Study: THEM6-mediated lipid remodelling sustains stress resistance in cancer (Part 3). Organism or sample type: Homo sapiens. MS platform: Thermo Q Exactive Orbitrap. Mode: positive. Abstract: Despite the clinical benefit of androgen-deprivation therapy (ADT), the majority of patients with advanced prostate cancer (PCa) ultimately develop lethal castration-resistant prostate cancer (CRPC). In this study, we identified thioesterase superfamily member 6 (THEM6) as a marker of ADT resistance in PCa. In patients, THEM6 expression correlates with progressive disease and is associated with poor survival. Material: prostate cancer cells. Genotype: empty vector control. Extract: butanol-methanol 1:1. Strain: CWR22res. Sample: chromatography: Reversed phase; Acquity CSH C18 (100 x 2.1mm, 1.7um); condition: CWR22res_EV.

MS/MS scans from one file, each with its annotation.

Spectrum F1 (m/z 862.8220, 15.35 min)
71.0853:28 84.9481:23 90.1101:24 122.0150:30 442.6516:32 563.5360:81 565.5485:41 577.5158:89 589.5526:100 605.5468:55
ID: Ion formula probably C55H108NO5+.

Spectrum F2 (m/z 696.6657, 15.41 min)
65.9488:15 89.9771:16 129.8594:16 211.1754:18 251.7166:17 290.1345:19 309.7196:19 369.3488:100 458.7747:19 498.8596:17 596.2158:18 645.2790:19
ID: Fragments are those of a cholesteryl ester. Mass fits CE 20:1, C47H82O2, as [M+NH4]+.

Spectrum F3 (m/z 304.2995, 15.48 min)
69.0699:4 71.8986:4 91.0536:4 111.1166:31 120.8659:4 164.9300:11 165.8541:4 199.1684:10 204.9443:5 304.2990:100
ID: The ion is C21H38N+. Estimated probability 0.97.

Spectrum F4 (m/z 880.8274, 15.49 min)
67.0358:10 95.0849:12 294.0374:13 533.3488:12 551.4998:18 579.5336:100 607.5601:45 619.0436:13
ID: Level 3: TG 52:0 | C55H106O6 | [M+NH4]+.

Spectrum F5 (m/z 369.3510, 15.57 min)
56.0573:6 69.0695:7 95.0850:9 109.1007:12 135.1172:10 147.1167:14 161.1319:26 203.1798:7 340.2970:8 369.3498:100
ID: Assigned ions: 203.1798 C15H23+, 161.1319 C12H17+, 147.1167 C11H15+, 135.1172 C10H15+, 109.1007 C8H13+, 95.0850 C7H11+. The ion is C27H45+. Class: Steroids and steroid derivatives. May be an in-source fragment. Estimated probability 0.92.

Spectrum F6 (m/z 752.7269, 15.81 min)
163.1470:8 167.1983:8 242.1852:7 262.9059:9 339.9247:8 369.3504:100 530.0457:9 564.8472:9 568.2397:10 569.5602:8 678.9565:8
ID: Fragments: 369.3504 C27H45+, 163.1470 C12H19+. Level 3: CE 24:1 | C51H90O2 | [M+NH4]+. Double-bond position and branching are not determined.

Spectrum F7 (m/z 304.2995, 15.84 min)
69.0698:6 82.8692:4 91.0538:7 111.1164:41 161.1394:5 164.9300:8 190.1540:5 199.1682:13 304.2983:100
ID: Peaks explained: 111.1164 C8H15+, 91.0538 C7H7+, 69.0698 C5H9+. The ion is C21H38N+. Estimated probability 0.97.

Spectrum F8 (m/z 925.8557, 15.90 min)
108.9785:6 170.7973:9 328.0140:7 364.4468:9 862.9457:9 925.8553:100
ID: No annotation.
